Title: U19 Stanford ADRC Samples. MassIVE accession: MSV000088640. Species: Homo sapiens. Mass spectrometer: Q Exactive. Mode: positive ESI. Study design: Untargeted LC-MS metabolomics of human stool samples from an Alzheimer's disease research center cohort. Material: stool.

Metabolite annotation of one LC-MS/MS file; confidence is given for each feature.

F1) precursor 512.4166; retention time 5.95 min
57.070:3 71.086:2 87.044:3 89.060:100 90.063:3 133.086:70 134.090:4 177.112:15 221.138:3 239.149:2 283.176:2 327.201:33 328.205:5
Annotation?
Ion C26H58NO8+, likely [M+NH4]+ of C26H54O8; structure open. Class: Organooxygen compounds.
Possible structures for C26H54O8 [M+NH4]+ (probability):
  Dodecylheptaglycol, CCCCCCCCCCCCOCCOCCOCCOCCOCCOCCOCCO, p=30%
  CCCCCCCCCCC(C)OCCOCCOCCOCCOCCOCCOCCO (in silico), p=5%
  other, p=65%
Peaks:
  89.060 C4H9O2+
  133.086 C6H13O3+
  177.112 C8H17O4+
  327.201 C14H31O8+

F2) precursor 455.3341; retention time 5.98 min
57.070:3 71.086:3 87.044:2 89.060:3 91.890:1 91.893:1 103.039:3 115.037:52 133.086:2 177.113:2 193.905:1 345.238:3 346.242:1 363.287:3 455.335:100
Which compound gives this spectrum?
Ion C24H48NaO6+, likely [M+Na]+ of C24H48O6; structure open. Class: Fatty Acyls.
Peaks:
  57.070 C4H9+
  71.086 C5H11+
  87.044 C4H7O2+
  103.039 C4H7O3+
  115.037 C3H8NaO3+
  363.287 C21H40NaO3+ (C3H8O3 lost)
  455.335 C24H48NaO6+ (precursor)

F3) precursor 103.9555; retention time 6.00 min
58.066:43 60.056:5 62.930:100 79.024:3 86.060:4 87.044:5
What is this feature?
Unknown.

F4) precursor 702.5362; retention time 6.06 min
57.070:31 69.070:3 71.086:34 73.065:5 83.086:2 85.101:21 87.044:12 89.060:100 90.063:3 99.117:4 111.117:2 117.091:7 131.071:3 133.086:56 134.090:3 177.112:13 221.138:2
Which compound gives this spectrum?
Ion C35H76NO12+, likely [M+NH4]+ of C35H72O12; structure open. Class: Organooxygen compounds.
Possible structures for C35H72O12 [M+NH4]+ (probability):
  CCCCCCCCCCCCCOCCOCCOCCOCCOCCOCCOCCOCCOCCOCCOCCO, p=30%
  CC(C)CCCCCCCCCCOCCOCCOCCOCCOCCOCCOCCOCCOCCOCCOCCO, p=8%
  other, p=62%
Peaks:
  57.070 C4H9+
  71.086 C5H11+
  73.065 C4H9O+
  85.101 C6H13+
  87.044 C4H7O2+
  89.060 C4H9O2+
  117.091 C6H13O2+
  133.086 C6H13O3+
  177.112 C8H17O4+

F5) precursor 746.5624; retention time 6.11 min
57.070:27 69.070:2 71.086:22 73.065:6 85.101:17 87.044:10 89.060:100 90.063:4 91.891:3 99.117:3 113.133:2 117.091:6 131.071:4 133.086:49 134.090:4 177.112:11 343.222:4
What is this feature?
Ion C37H80NO13+, likely [M+NH4]+ of C37H76O13; structure open. Class: Organooxygen compounds.
Possible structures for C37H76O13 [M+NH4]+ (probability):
  CCCCCCCCCCCCCOCCOCCOCCOCCOCCOCCOCCOCCOCCOCCOCCOCCO, p=30%
  CC(C)CCCCCCCCCCOCCOCCOCCOCCOCCOCCOCCOCCOCCOCCOCCOCCO, p=6%
  other, p=64%
Peaks:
  57.070 C4H9+
  71.086 C5H11+
  73.065 C4H9O+
  85.101 C6H13+
  87.044 C4H7O2+
  89.060 C4H9O2+
  117.091 C6H13O2+
  133.086 C6H13O3+
  177.112 C8H17O4+

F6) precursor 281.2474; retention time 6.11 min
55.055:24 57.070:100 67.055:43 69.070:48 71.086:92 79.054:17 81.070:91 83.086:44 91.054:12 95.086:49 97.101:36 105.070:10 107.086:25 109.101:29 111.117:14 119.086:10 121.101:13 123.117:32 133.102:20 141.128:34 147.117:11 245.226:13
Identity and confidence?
Ion formula C18H33O2+; adduct and structure open. Class: Fatty Acyls.
Peaks:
  55.055 C4H7+
  57.070 C4H9+
  67.055 C5H7+
  69.070 C5H9+
  71.086 C5H11+
  79.054 C6H7+
  81.070 C6H9+
  83.086 C6H11+
  91.054 C7H7+
  95.086 C7H11+
  97.101 C7H13+
  105.070 C8H9+
  107.086 C8H11+
  109.101 C8H13+
  111.117 C8H15+
  119.086 C9H11+
  121.101 C9H13+
  123.117 C9H15+
  133.102 C10H13+
  141.128 C9H17O+
  147.117 C11H15+
  245.226 C18H29+ (2 H2O lost)

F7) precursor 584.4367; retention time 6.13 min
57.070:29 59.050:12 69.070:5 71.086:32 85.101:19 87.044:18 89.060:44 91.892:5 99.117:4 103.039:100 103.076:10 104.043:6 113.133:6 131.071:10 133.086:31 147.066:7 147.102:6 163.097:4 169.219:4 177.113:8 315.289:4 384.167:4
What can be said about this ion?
Ion C29H62NO10+, likely [M+NH4]+ of C29H58O10; structure open. Class: Carboxylic acids and derivatives.
Possible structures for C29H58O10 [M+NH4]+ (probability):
  CCCCCCCCCCCCCOCCOCCOCCOCCOCCOCCOCCOCC(=O)O, p=50%
  other, p=50%
Peaks:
  57.070 C4H9+
  59.050 C3H7O+
  69.070 C5H9+
  71.086 C5H11+
  85.101 C6H13+
  87.044 C4H7O2+
  89.060 C4H9O2+
  99.117 C7H15+
  103.039 C4H7O3+
  103.076 C5H11O2+
  113.133 C8H17+
  131.071 C6H11O3+
  133.086 C6H13O3+
  147.066 C6H11O4+
  147.102 C7H15O3+
  163.097 C7H15O4+
  177.113 C8H17O4+
  315.289 C19H39O3+

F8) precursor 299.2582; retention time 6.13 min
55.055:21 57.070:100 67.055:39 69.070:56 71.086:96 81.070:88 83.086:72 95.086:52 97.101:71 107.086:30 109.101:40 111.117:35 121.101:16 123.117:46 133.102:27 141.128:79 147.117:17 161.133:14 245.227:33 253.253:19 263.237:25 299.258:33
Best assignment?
Ion formula C18H35O3+; adduct and structure open. Class: Fatty Acyls.
Peaks:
  55.055 C4H7+
  57.070 C4H9+
  67.055 C5H7+
  69.070 C5H9+
  71.086 C5H11+
  81.070 C6H9+
  83.086 C6H11+
  95.086 C7H11+
  97.101 C7H13+
  107.086 C8H11+
  109.101 C8H13+
  111.117 C8H15+
  121.101 C9H13+
  123.117 C9H15+
  133.102 C10H13+
  141.128 C9H17O+
  147.117 C11H15+
  161.133 C12H17+
  245.227 C18H29+ (3 H2O lost)
  253.253 C17H33O+ (CH2O2 lost)
  263.237 C18H31O+ (2 H2O lost)
  299.258 C18H35O3+ (precursor)

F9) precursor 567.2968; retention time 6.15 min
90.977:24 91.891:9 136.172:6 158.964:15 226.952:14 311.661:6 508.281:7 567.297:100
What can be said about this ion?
No annotation.

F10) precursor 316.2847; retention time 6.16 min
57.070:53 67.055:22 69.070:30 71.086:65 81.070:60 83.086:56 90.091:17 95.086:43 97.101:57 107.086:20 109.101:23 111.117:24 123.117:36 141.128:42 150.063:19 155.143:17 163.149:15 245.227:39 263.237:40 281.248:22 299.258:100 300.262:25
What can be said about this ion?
Ion formula C18H38NO3+; adduct and structure open. Class: Fatty Acyls.
Peaks:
  57.070 C4H9+
  67.055 C5H7+
  69.070 C5H9+
  71.086 C5H11+
  81.070 C6H9+
  83.086 C6H11+
  95.086 C7H11+
  97.101 C7H13+
  107.086 C8H11+
  109.101 C8H13+
  111.117 C8H15+
  123.117 C9H15+
  141.128 C9H17O+
  155.143 C10H19O+
  163.149 C12H19+
  245.227 C18H29+ (H9NO3 lost)
  263.237 C18H31O+ (2 H2O + NH3 lost)
  281.248 C18H33O2+ (H2O + NH3 lost)
  299.258 C18H35O3+ (NH3 lost)

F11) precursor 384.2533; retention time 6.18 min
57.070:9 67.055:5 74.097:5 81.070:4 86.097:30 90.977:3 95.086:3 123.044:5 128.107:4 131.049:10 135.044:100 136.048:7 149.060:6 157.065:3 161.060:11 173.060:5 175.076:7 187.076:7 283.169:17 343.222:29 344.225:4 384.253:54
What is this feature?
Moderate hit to guineensine, CC(C)CNC(=O)C=CC=CCCCCCCC=Cc1ccc2c(c1)OCO2; C24H33NO3 as [M+H]+. The formula is firmer than the structure. Chain isomers are possible. Class: Organoheterocyclic compounds > Benzodioxoles.
Peaks:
  57.070 C4H9+
  67.055 C5H7+
  74.097 C4H12N+
  81.070 C6H9+
  86.097 C5H12N+
  95.086 C7H11+
  123.044 C7H7O2+
  128.107 C7H14NO+
  131.049 C9H7O+
  135.044 C8H7O2+
  149.060 C9H9O2+
  161.060 C10H9O2+
  173.060 C11H9O2+
  175.076 C11H11O2+
  187.076 C12H11O2+
  283.169 C19H23O2+
  384.253 C24H34NO3+ (precursor)

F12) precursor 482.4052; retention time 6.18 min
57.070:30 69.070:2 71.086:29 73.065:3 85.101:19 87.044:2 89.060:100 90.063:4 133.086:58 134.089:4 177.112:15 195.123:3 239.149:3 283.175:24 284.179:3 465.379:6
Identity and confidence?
Ion C25H56NO7+, likely [M+NH4]+ of C25H52O7; structure open. Class: Organooxygen compounds.
Possible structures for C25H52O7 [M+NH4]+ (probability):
  CCCCCCCCCCCCCOCCOCCOCCOCCOCCOCCO, p=30%
  CC(C)CCCCCCCCCCOCCOCCOCCOCCOCCOCCO, p=11%
  other, p=59%
Peaks:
  57.070 C4H9+
  71.086 C5H11+
  85.101 C6H13+
  283.175 C12H27O7+
  465.379 C25H53O7+ (NH3 lost)

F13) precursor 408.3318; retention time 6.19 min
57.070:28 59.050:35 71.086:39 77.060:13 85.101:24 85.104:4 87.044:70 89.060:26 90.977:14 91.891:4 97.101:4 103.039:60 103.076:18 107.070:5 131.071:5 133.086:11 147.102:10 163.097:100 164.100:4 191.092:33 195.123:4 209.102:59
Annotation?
Ion C21H46NO6+, likely [M+NH4]+ of C21H42O6; structure open. Class: Carboxylic acids and derivatives.
Possible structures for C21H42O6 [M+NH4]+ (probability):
  2-[2-[2-(2-tridecoxyethoxy)ethoxy]ethoxy]acetic acid, CCCCCCCCCCCCCOCCOCCOCCOCC(=O)O, p=30%
  other, p=70%
Peaks:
  57.070 C4H9+
  59.050 C3H7O+
  71.086 C5H11+
  77.060 C3H9O2+
  85.101 C6H13+
  87.044 C4H7O2+
  97.101 C7H13+
  103.039 C4H7O3+
  103.076 C5H11O2+
  107.070 C4H11O3+
  131.071 C6H11O3+
  147.102 C7H15O3+
  163.097 C7H15O4+
  191.092 C8H15O5+
  209.102 C8H17O6+

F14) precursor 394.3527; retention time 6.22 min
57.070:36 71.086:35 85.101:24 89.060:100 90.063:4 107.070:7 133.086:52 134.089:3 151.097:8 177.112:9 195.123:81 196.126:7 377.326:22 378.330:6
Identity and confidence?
Ion C21H48NO5+, likely [M+NH4]+ of C21H44O5; structure open. Class: Organooxygen compounds.
Possible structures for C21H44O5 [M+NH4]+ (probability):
  2-[2-[2-(2-tridecoxyethoxy)ethoxy]ethoxy]ethanol, CCCCCCCCCCCCCOCCOCCOCCOCCO, p=30%
  2-[2-[2-[2-(11-methyldodecoxy)ethoxy]ethoxy]ethoxy]ethanol, CC(C)CCCCCCCCCCOCCOCCOCCOCCO, p=5%
  other, p=65%
Peaks:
  57.070 C4H9+
  71.086 C5H11+
  85.101 C6H13+
  107.070 C4H11O3+
  151.097 C6H15O4+
  195.123 C8H19O5+
  377.326 C21H45O5+ (NH3 lost)

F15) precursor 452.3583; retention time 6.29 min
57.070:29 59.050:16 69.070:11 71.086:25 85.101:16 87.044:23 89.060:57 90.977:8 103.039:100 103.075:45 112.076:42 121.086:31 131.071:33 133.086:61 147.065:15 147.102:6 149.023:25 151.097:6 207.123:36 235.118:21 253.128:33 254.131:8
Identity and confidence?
Ion formula C23H50NO7+; adduct and structure open. Class: Carboxylic acids and derivatives.
Peaks:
  57.070 C4H9+
  59.050 C3H7O+
  69.070 C5H9+
  71.086 C5H11+
  85.101 C6H13+
  87.044 C4H7O2+
  89.060 C4H9O2+
  103.039 C4H7O3+
  103.075 C5H11O2+
  121.086 C5H13O3+
  131.071 C6H11O3+
  133.086 C6H13O3+
  147.065 C6H11O4+
  147.102 C7H15O3+
  151.097 C6H15O4+
  207.123 C9H19O5+
  235.118 C10H19O6+
  253.128 C10H21O7+

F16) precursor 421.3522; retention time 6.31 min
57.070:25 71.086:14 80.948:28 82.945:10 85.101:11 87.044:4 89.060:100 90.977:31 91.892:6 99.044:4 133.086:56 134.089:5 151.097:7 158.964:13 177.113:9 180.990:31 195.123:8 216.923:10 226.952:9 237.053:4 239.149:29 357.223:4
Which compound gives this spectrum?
Ion C23H49O6+, likely [M+H]+ of C23H48O6; structure open. Class: Organooxygen compounds.
Possible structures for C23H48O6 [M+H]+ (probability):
  2-[2-[2-[2-(2-tridecoxyethoxy)ethoxy]ethoxy]ethoxy]ethanol, CCCCCCCCCCCCCOCCOCCOCCOCCOCCO, p=48%
  other, p=52%
Peaks:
  57.070 C4H9+
  71.086 C5H11+
  85.101 C6H13+
  99.044 C5H7O2+
  151.097 C6H15O4+
  195.123 C8H19O5+
  239.149 C10H23O6+

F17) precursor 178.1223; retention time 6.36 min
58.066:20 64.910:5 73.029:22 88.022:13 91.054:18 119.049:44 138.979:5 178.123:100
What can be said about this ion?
Ion formula C11H16NO+; adduct and structure open.
Possible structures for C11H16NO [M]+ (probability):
  trimethyl(phenacyl)azanium, C[N+](C)(C)CC(=O)c1ccccc1, p=40%
  (2-formylphenyl)methyl-trimethylazanium, C[N+](C)(C)Cc1ccccc1C=O, p=14%
  (3-formylphenyl)methyl-trimethylazanium, C[N+](C)(C)Cc1cccc(C=O)c1, p=10%
  (4-formylphenyl)methyl-trimethylazanium, C[N+](C)(C)Cc1ccc(C=O)cc1, p=3%
  other, p=33%
Peaks:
  58.066 C3H8N+
  91.054 C7H7+ (C4H9NO lost)
  119.049 C8H7O+ (C3H9N lost)
  178.123 C11H16NO+ (precursor)

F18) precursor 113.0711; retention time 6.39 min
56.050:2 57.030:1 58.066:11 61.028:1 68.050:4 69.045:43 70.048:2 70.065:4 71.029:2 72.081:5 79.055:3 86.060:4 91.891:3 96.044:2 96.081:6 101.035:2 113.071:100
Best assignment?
Ion C5H9N2O+, likely [M+H]+ of C5H8N2O; structure open.
Possible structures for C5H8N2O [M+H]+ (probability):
  morpholine-4-carbonitrile, N#CN1CCOCC1, p=46%
  OCCn1ccnc1, p=8%
  2,3,7,7a-tetrahydroimidazo[5,1-b][1,3]oxazole, C1=NCC2OCCN12, p=3%
  other, p=43%
Peaks:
  56.050 C3H6N+ (C2H3NO lost)
  58.066 C3H8N+ (C2HNO lost)
  68.050 C4H6N+ (CH3NO lost)
  69.045 C3H5N2+ (C2H4O lost)
  70.065 C4H8N+ (HNCO lost)
  86.060 C4H8NO+ (HCN lost)
  96.044 C5H6NO+ (NH3 lost)
  113.071 C5H9N2O+ (precursor)

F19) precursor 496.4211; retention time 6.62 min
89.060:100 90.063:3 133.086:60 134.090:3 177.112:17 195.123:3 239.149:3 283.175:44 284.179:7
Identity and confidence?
Ion C26H58NO7+, likely [M+NH4]+ of C26H54O7; structure open. Class: Organooxygen compounds.
Possible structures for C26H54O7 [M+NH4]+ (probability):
  3,6,9,12,15,18-Hexaoxadotriacontan-1-ol, CCCCCCCCCCCCCCOCCOCCOCCOCCOCCOCCO, p=30%
  CCCCCCCCCCCCC(C)OCCOCCOCCOCCOCCOCCO (in silico), p=7%
  other, p=63%
Peaks:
  283.175 C12H27O7+

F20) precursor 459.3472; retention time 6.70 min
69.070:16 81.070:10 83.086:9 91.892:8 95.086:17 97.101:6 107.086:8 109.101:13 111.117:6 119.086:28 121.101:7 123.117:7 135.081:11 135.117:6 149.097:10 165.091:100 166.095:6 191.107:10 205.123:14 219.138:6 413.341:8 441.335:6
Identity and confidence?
Ion formula C29H47O4+; adduct and structure open. Class: Prenol lipids.
Peaks:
  69.070 C5H9+
  81.070 C6H9+
  83.086 C6H11+
  95.086 C7H11+
  97.101 C7H13+
  107.086 C8H11+
  109.101 C8H13+
  111.117 C8H15+
  119.086 C9H11+
  121.101 C9H13+
  123.117 C9H15+
  135.081 C9H11O+
  135.117 C10H15+
  149.097 C10H13O+
  165.091 C10H13O2+
  191.107 C12H15O2+
  205.123 C13H17O2+
  219.138 C14H19O2+
  413.341 C28H45O2+ (CH2O2 lost)

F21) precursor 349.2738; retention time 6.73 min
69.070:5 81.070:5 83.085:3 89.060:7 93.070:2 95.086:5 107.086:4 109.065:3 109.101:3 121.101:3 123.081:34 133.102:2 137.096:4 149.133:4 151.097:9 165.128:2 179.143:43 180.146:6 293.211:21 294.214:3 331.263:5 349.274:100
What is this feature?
Ion formula C22H37O3+; adduct and structure open.
Peaks:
  69.070 C5H9+
  81.070 C6H9+
  83.085 C6H11+
  93.070 C7H9+
  95.086 C7H11+
  107.086 C8H11+
  109.065 C7H9O+
  109.101 C8H13+
  121.101 C9H13+
  123.081 C8H11O+
  133.102 C10H13+
  137.096 C9H13O+
  149.133 C11H17+
  165.128 C11H17O+
  179.143 C12H19O+
  293.211 C18H29O3+ (C4H8 lost)
  331.263 C22H35O2+ (H2O lost)
  349.274 C22H37O3+ (precursor)

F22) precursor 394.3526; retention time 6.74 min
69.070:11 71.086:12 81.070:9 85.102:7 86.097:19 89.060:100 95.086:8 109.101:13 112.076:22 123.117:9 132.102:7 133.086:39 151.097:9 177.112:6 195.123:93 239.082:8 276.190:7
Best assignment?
Ion formula C21H48NO5+; adduct and structure open. Class: Organooxygen compounds.
Peaks:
  69.070 C5H9+
  71.086 C5H11+
  81.070 C6H9+
  85.102 C6H13+
  95.086 C7H11+
  109.101 C8H13+
  123.117 C9H15+
  151.097 C6H15O4+
  195.123 C8H19O5+

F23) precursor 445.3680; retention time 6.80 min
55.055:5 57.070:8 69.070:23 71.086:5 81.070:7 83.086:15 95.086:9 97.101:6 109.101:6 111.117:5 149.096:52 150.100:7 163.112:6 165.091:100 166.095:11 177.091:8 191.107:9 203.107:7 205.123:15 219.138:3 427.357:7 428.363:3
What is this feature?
Ion formula C29H49O3+; adduct and structure open. Class: Prenol lipids.
Peaks:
  55.055 C4H7+
  57.070 C4H9+
  69.070 C5H9+
  71.086 C5H11+
  81.070 C6H9+
  83.086 C6H11+
  95.086 C7H11+
  97.101 C7H13+
  109.101 C8H13+
  111.117 C8H15+
  149.096 C10H13O+
  163.112 C11H15O+
  165.091 C10H13O2+
  177.091 C11H13O2+
  191.107 C12H15O2+
  203.107 C13H15O2+
  205.123 C13H17O2+
  427.357 C29H47O2+ (H2O lost)

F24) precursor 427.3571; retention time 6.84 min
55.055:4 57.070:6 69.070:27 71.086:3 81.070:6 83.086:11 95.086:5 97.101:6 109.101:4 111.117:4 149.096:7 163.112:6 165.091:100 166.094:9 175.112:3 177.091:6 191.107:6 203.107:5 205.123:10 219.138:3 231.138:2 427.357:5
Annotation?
Ion formula C29H47O2+; adduct and structure open. Class: Prenol lipids.
Peaks:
  57.070 C4H9+
  69.070 C5H9+
  81.070 C6H9+
  83.086 C6H11+
  95.086 C7H11+
  97.101 C7H13+
  109.101 C8H13+
  149.096 C10H13O+
  163.112 C11H15O+
  165.091 C10H13O2+
  177.091 C11H13O2+
  191.107 C12H15O2+
  203.107 C13H15O2+
  205.123 C13H17O2+
  427.357 C29H47O2+ (precursor)

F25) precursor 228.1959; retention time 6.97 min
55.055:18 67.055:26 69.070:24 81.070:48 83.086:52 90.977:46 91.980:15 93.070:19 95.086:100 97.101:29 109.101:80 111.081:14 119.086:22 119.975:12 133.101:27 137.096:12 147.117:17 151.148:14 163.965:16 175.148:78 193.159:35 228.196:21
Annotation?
Ion formula C13H26NO2+; adduct and structure open. Class: Fatty Acyls.
Peaks:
  55.055 C4H7+
  67.055 C5H7+
  69.070 C5H9+
  81.070 C6H9+
  83.086 C6H11+
  93.070 C7H9+
  95.086 C7H11+
  97.101 C7H13+
  109.101 C8H13+
  111.081 C7H11O+
  119.086 C9H11+
  133.101 C10H13+ (C3H13NO2 lost)
  147.117 C11H15+ (C2H11NO2 lost)
  151.148 C11H19+ (C2H7NO2 lost)
  175.148 C13H19+ (2 H2O + NH3 lost)
  193.159 C13H21O+ (H2O + NH3 lost)
  228.196 C13H26NO2+ (precursor)
